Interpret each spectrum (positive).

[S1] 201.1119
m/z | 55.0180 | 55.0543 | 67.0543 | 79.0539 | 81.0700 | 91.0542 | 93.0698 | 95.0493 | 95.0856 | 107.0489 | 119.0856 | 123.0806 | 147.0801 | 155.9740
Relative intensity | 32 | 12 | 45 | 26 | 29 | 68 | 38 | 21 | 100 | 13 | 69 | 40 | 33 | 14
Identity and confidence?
C10H17O4+; most likely C10H16O4 as [M+H]+. No structure assigned. Confidence 0.97.

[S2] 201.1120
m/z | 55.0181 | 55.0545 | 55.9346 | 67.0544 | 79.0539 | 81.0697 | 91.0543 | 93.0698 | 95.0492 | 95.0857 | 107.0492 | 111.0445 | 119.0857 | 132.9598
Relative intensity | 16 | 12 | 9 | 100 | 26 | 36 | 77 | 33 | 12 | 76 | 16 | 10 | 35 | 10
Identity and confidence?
C10H17O4+; most likely C10H16O4 as [M+H]+. No structure assigned. Confidence 0.97.

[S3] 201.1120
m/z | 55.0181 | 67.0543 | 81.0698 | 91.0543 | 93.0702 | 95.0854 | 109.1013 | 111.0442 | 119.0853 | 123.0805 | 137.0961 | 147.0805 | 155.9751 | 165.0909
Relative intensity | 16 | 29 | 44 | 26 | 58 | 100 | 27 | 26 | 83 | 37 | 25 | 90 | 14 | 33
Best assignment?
C10H17O4+; most likely C10H16O4 as [M+H]+. No structure assigned. Confidence 0.97.

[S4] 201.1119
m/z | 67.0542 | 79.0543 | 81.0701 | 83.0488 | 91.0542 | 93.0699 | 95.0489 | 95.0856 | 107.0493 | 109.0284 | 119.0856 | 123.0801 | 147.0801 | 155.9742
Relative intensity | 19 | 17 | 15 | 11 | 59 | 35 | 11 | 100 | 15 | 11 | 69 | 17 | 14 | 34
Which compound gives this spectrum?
C10H17O4+; most likely C10H16O4 as [M+H]+. No structure assigned. Confidence 0.96.

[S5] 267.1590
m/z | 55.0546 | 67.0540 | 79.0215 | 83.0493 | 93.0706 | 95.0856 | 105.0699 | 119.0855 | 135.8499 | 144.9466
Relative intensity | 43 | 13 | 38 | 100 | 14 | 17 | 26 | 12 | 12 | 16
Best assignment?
Composition C15H23O4+; not identified further. Confidence 0.95.

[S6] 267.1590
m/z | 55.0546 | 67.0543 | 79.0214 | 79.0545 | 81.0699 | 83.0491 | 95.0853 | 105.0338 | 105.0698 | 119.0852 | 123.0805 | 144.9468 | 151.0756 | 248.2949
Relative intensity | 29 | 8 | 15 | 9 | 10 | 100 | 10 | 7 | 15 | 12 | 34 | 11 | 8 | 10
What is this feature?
Composition C15H23O4+; not identified further. Confidence 0.95.

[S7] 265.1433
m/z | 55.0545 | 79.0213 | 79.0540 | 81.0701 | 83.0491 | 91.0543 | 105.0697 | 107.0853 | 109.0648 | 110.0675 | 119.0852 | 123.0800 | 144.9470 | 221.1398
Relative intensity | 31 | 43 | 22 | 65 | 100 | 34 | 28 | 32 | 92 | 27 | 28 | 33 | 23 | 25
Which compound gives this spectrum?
Composition C15H21O4+; not identified further. Confidence 1.00.

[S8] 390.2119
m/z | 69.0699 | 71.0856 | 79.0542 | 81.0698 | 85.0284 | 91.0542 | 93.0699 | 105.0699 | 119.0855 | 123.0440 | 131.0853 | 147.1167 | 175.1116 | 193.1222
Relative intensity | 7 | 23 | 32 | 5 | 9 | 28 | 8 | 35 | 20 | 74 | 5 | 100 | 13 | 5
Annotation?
C18H32NO8+; most likely C18H28O8 as [M+NH4]+. No structure assigned. Confidence 0.99.

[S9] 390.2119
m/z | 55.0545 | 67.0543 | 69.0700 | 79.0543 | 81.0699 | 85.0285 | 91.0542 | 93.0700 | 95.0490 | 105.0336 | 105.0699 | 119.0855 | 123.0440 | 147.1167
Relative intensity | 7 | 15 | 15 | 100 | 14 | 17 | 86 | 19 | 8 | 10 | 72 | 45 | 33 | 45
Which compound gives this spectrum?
C18H32NO8+; most likely C18H28O8 as [M+NH4]+. No structure assigned. Confidence 0.99.

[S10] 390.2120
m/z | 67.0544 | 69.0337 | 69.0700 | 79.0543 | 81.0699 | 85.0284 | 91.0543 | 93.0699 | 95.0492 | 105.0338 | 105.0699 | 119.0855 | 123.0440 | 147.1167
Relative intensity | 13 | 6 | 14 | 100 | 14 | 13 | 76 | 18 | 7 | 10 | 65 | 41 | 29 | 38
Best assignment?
C18H32NO8+; most likely C18H28O8 as [M+NH4]+. No structure assigned. Confidence 0.99.

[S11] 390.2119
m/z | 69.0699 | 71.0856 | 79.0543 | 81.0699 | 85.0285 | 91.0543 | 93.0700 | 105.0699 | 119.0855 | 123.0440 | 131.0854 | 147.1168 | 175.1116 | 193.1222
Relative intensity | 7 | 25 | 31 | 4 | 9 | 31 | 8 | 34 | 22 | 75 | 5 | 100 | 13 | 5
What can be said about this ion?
C18H32NO8+; most likely C18H28O8 as [M+NH4]+. No structure assigned. Confidence 0.99.

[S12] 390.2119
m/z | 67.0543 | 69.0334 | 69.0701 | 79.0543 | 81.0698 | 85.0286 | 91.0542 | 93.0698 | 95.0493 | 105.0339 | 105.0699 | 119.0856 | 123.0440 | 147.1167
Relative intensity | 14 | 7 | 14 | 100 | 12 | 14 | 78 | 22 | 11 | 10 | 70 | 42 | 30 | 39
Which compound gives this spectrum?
C18H32NO8+; most likely C18H28O8 as [M+NH4]+. No structure assigned. Confidence 0.99.
